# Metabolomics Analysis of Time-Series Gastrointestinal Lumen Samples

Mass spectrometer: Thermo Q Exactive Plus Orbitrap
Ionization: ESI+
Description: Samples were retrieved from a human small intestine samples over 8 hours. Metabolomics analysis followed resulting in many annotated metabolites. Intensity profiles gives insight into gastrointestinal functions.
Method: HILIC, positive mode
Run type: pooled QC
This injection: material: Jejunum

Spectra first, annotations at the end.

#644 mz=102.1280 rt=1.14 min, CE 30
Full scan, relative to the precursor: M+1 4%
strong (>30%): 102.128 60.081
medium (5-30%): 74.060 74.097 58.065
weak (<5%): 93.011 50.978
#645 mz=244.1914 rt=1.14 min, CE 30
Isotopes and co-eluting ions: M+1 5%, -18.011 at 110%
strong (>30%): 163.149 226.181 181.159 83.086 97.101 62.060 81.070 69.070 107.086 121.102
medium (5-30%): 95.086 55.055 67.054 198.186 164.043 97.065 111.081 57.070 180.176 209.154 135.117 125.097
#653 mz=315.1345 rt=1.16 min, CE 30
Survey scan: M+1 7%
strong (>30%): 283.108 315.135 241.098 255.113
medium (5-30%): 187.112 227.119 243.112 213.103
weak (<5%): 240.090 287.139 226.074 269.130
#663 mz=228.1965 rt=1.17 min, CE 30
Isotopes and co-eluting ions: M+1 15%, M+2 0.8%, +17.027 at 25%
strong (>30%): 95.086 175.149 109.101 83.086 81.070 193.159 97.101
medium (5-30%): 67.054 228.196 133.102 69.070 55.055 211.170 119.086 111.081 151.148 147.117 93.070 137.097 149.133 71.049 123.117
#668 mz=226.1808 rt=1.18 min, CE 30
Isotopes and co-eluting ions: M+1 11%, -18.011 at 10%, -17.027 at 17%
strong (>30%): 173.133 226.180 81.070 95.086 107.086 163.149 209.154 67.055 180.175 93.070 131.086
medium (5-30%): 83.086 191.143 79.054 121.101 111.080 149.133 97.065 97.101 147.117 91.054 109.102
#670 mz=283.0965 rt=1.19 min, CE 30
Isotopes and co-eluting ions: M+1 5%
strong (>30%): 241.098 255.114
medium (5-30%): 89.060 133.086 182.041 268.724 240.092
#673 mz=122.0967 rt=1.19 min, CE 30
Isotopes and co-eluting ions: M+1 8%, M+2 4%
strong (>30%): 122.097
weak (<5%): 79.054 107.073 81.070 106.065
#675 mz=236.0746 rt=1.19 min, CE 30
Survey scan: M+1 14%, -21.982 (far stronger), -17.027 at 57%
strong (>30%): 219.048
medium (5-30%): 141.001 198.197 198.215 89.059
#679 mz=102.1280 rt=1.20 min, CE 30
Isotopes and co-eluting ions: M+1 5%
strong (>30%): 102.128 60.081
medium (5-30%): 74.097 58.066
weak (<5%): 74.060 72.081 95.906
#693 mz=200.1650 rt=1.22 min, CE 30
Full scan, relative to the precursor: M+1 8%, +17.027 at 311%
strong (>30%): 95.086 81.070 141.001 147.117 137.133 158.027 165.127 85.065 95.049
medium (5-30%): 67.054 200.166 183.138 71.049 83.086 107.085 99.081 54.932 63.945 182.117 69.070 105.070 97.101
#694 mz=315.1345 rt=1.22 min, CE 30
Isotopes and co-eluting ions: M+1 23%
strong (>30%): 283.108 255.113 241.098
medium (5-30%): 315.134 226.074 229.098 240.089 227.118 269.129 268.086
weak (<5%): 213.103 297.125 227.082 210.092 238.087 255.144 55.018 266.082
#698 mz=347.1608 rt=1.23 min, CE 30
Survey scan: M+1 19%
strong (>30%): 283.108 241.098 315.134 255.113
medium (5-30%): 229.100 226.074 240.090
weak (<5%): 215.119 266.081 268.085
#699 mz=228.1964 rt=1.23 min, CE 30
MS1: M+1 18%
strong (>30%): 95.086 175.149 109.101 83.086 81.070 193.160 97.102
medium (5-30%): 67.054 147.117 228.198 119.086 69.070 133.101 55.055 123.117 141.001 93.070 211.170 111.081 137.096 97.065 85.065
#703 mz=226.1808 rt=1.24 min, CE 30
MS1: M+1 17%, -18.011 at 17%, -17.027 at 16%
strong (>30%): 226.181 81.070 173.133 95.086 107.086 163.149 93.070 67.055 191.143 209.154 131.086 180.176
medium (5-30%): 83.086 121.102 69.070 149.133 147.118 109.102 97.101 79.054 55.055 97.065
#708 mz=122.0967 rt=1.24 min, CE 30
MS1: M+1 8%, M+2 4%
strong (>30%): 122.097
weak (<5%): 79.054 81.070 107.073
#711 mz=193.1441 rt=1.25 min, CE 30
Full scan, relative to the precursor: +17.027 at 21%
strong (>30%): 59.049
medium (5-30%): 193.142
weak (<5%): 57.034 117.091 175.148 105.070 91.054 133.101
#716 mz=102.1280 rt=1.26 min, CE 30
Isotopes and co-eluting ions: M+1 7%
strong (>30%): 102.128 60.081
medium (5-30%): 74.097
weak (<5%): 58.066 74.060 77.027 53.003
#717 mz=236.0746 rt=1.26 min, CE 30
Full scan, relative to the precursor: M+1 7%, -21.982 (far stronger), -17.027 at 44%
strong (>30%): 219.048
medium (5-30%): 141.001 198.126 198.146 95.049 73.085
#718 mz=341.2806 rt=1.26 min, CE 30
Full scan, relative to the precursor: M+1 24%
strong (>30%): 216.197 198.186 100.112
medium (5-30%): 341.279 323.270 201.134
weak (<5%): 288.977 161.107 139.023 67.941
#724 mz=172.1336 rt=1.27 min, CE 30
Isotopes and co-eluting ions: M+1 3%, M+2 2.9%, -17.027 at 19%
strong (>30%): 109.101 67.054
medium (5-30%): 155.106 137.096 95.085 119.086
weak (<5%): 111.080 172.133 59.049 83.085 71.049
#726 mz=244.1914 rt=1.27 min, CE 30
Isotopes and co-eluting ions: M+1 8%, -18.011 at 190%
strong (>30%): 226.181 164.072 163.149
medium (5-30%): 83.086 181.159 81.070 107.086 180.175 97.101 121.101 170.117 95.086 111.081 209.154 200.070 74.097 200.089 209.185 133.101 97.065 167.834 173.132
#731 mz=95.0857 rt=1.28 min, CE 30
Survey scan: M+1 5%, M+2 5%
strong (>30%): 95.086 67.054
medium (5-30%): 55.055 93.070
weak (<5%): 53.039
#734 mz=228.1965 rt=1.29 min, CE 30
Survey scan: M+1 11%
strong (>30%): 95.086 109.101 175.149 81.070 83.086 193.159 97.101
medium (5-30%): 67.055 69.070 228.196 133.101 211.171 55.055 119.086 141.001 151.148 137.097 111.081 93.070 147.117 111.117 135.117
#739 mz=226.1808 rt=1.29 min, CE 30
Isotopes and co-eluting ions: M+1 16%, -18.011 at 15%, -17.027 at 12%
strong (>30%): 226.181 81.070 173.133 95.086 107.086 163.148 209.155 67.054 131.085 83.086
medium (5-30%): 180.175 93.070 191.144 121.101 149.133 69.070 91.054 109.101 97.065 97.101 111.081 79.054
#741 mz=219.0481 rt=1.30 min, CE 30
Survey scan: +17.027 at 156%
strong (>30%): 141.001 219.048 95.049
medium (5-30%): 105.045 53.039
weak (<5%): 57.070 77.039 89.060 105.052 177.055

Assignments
644 (102.1280): The ion is C6H16N+. Class: Organonitrogen compounds.
Peak formulas, by exact mass: 58.065 C3H8N+; 60.081 C3H10N+; 74.097 C4H12N+; 102.128 C6H16N+ precursor
645 (244.1914): The ion is C13H26NO3+. Class: Fatty Acyls.
Peak formulas, by exact mass: 55.055 C4H7+; 57.070 C4H9+; 62.060 C2H8NO+; 67.054 C5H7+; 69.070 C5H9+; 81.070 C6H9+; 83.086 C6H11+; 95.086 C7H11+; 97.065 C6H9O+; 97.101 C7H13+; 107.086 C8H11+; 111.081 C7H11O+; 121.102 C9H13+; 125.097 C8H13O+; 135.117 C10H15+; 163.149 C12H19+; 180.176 C12H22N+; 181.159 C12H21O+; 198.186 C12H24NO+; 209.154 C13H21O2+; 226.181 C13H24NO2+
653 (315.1345): The ion is C17H19N2O4+.
Peak formulas, by exact mass: 187.112 C13H15O+; 213.103 C13H13N2O+; 227.119 C14H15N2O+; 241.098 C14H13N2O2+; 255.113 C15H15N2O2+; 283.108 C16H15N2O3+; 287.139 C16H19N2O3+; 315.135 C17H19N2O4+ precursor
663 (228.1965): The ion is C13H26NO2+. Class: Fatty Acyls.
Peak formulas, by exact mass: 55.055 C4H7+; 67.054 C5H7+; 69.070 C5H9+; 71.049 C4H7O+; 81.070 C6H9+; 83.086 C6H11+; 93.070 C7H9+; 95.086 C7H11+; 97.101 C7H13+; 109.101 C8H13+; 111.081 C7H11O+; 119.086 C9H11+; 123.117 C9H15+; 133.102 C10H13+; 147.117 C11H15+; 149.133 C11H17+; 151.148 C11H19+; 175.149 C13H19+; 193.159 C13H21O+; 211.170 C13H23O2+; 228.196 C13H26NO2+ precursor
668 (226.1808): The ion is C13H24NO2+.
Peak formulas, by exact mass: 67.055 C5H7+; 79.054 C6H7+; 81.070 C6H9+; 83.086 C6H11+; 91.054 C7H7+; 93.070 C7H9+; 95.086 C7H11+; 97.065 C6H9O+; 97.101 C7H13+; 107.086 C8H11+; 109.102 C8H13+; 111.080 C7H11O+; 121.101 C9H13+; 131.086 C10H11+; 147.117 C11H15+; 149.133 C11H17+; 163.149 C12H19+; 173.133 C13H17+; 180.175 C12H22N+; 191.143 C13H19O+; 209.154 C13H21O2+; 226.180 C13H24NO2+ precursor
670 (283.0965): No annotation.
673 (122.0967): The ion is C8H12N+.
Peak formulas, by exact mass: 79.054 C6H7+; 81.070 C6H9+; 106.065 C7H8N+; 107.073 C7H9N+•; 122.097 C8H12N+ precursor
675 (236.0746): The ion is C12H14NO2S+.
Peak formulas, by exact mass: 141.001 C6H5O2S+; 219.048 C12H11O2S+
679 (102.1280): The ion is C6H16N+. Class: Organonitrogen compounds.
Peak formulas, by exact mass: 58.066 C3H8N+; 60.081 C3H10N+; 74.097 C4H12N+; 102.128 C6H16N+ precursor
693 (200.1650): The ion is C11H22NO2+.
Peak formulas, by exact mass: 67.054 C5H7+; 69.070 C5H9+; 71.049 C4H7O+; 81.070 C6H9+; 83.086 C6H11+; 85.065 C5H9O+; 95.049 C6H7O+; 95.086 C7H11+; 97.101 C7H13+; 99.081 C6H11O+; 105.070 C8H9+; 107.085 C8H11+; 137.133 C10H17+; 147.117 C11H15+; 165.127 C11H17O+; 183.138 C11H19O2+; 200.166 C11H22NO2+ precursor
694 (315.1345): The ion is C17H19N2O4+.
Peak formulas, by exact mass: 213.103 C13H13N2O+; 226.074 C13H10N2O2+•; 227.118 C14H15N2O+; 229.098 C13H13N2O2+; 240.089 C14H12N2O2+•; 241.098 C14H13N2O2+; 255.113 C15H15N2O2+; 269.129 C16H17N2O2+; 283.108 C16H15N2O3+; 297.125 C17H17N2O3+; 315.134 C17H19N2O4+ precursor
698 (347.1608): Ion C18H23N2O5+, likely [M+H]+ of C18H22N2O5; structure open.
Peak formulas, by exact mass: 241.098 C14H13N2O2+; 255.113 C15H15N2O2+; 283.108 C16H15N2O3+
699 (228.1964): The ion is C13H26NO2+. Class: Fatty Acyls.
Peak formulas, by exact mass: 55.055 C4H7+; 67.054 C5H7+; 69.070 C5H9+; 81.070 C6H9+; 83.086 C6H11+; 85.065 C5H9O+; 93.070 C7H9+; 95.086 C7H11+; 97.065 C6H9O+; 97.102 C7H13+; 109.101 C8H13+; 111.081 C7H11O+; 119.086 C9H11+; 123.117 C9H15+; 133.101 C10H13+; 147.117 C11H15+; 175.149 C13H19+; 193.160 C13H21O+; 211.170 C13H23O2+; 228.198 C13H26NO2+ precursor
703 (226.1808): The ion is C13H24NO2+.
Peak formulas, by exact mass: 55.055 C4H7+; 67.055 C5H7+; 69.070 C5H9+; 79.054 C6H7+; 81.070 C6H9+; 83.086 C6H11+; 93.070 C7H9+; 95.086 C7H11+; 97.065 C6H9O+; 97.101 C7H13+; 107.086 C8H11+; 109.102 C8H13+; 121.102 C9H13+; 131.086 C10H11+; 147.118 C11H15+; 149.133 C11H17+; 163.149 C12H19+; 173.133 C13H17+; 180.176 C12H22N+; 191.143 C13H19O+; 209.154 C13H21O2+; 226.181 C13H24NO2+ precursor
708 (122.0967): The ion is C8H12N+.
Peak formulas, by exact mass: 79.054 C6H7+; 81.070 C6H9+; 107.073 C7H9N+•; 122.097 C8H12N+ precursor
711 (193.1441): Ion C9H21O4+, likely [M+H]+ of C9H20O4; structure open. Class: Organooxygen compounds.
Chance of each structure for C9H20O4 [M+H]+: 3-[3-(3-hydroxypropoxy)propoxy]propan-1-ol, OCCCOCCCOCCCO (8%); 2-[2-(2-hydroxypropoxy)propoxy]propan-1-ol, CC(O)COC(C)COC(C)CO (7%); none of these (85%)
Peak formulas, by exact mass: 57.034 C3H5O+; 59.049 C3H7O+
716 (102.1280): The ion is C6H16N+. Class: Organonitrogen compounds.
Peak formulas, by exact mass: 58.066 C3H8N+; 60.081 C3H10N+; 74.097 C4H12N+; 102.128 C6H16N+ precursor
717 (236.0746): Best structure, with high confidence: Diphenylsulfone, O=S(=O)(c1ccccc1)c1ccccc1 (C12H10O2S, [M+NH4]+). Class: Benzene and substituted derivatives.
Chance of each structure for C12H10O2S [M+NH4]+: Diphenylsulfone, O=S(=O)(c1ccccc1)c1ccccc1 (94%); none of these (6%)
Peak formulas, by exact mass: 95.049 C6H7O+; 141.001 C6H5O2S+ (piece *S(=O)(=O)c1ccccc1); 219.048 C12H11O2S+
718 (341.2806): [M+H]+ of C19H36N2O3: CUDA (internal standard), O=C(O)CCCCCCCCCCCNC(=O)NC1CCCCC1, or an isomer much like it. Class: Fatty Acyls.
Chance of each structure for C19H36N2O3 [M+H]+: CUDA (internal standard), O=C(O)CCCCCCCCCCCNC(=O)NC1CCCCC1 (93%); none of these (7%)
Peak formulas, by exact mass: 100.112 C6H14N+; 198.186 C12H24NO+; 216.197 C12H26NO2+; 323.270 C19H35N2O2+; 341.279 C19H37N2O3+ precursor
724 (172.1336): The ion is C9H18NO2+.
Peak formulas, by exact mass: 67.054 C5H7+; 95.085 C7H11+; 109.101 C8H13+; 111.080 C7H11O+; 119.086 C9H11+; 137.096 C9H13O+; 155.106 C9H15O2+; 172.133 C9H18NO2+ precursor
726 (244.1914): Ion C13H26NO3+, likely [M+H]+ of C13H25NO3; structure open. Class: Fatty Acyls.
Chance of each structure for C13H25NO3 [M+H]+: 12-formamidododecanoic acid, O=CNCCCCCCCCCCCC(=O)O (16%); N-Undecanoylglycine, CCCCCCCCCCC(=O)NCC(=O)O (9%); 13-amino-13-oxotridecanoic acid, NC(=O)CCCCCCCCCCCC(=O)O (in silico) (3%); none of these (72%)
Peak formulas, by exact mass: 74.097 C4H12N+; 81.070 C6H9+; 83.086 C6H11+; 95.086 C7H11+; 97.065 C6H9O+; 97.101 C7H13+; 107.086 C8H11+; 111.081 C7H11O+; 121.101 C9H13+; 133.101 C10H13+; 163.149 C12H19+; 170.117 C9H16NO2+; 173.132 C13H17+; 180.175 C12H22N+; 181.159 C12H21O+; 209.154 C13H21O2+; 226.181 C13H24NO2+
731 (95.0857): The ion is C7H11+.
Peak formulas, by exact mass: 53.039 C4H5+; 55.055 C4H7+; 67.054 C5H7+; 95.086 C7H11+ precursor
734 (228.1965): The ion is C13H26NO2+. Class: Fatty Acyls.
Peak formulas, by exact mass: 55.055 C4H7+; 67.055 C5H7+; 69.070 C5H9+; 81.070 C6H9+; 83.086 C6H11+; 93.070 C7H9+; 95.086 C7H11+; 97.101 C7H13+; 109.101 C8H13+; 111.081 C7H11O+; 111.117 C8H15+; 119.086 C9H11+; 133.101 C10H13+; 135.117 C10H15+; 147.117 C11H15+; 151.148 C11H19+; 175.149 C13H19+; 193.159 C13H21O+; 211.171 C13H23O2+; 228.196 C13H26NO2+ precursor
739 (226.1808): The ion is C13H24NO2+.
Peak formulas, by exact mass: 67.054 C5H7+; 69.070 C5H9+; 79.054 C6H7+; 81.070 C6H9+; 83.086 C6H11+; 91.054 C7H7+; 93.070 C7H9+; 95.086 C7H11+; 97.065 C6H9O+; 97.101 C7H13+; 107.086 C8H11+; 109.101 C8H13+; 111.081 C7H11O+; 121.101 C9H13+; 131.085 C10H11+; 149.133 C11H17+; 163.148 C12H19+; 173.133 C13H17+; 180.175 C12H22N+; 191.144 C13H19O+; 209.155 C13H21O2+; 226.181 C13H24NO2+ precursor
741 (219.0481): Ion C12H11O2S+, likely [M+H]+ of C12H10O2S; structure open. Class: Benzene and substituted derivatives.
Chance of each structure for C12H10O2S [M+H]+: Diphenylsulfone, O=S(=O)(c1ccccc1)c1ccccc1 (45%); none of these (55%)
Peak formulas, by exact mass: 53.039 C4H5+; 95.049 C6H7O+; 141.001 C6H5O2S+; 219.048 C12H11O2S+ precursor
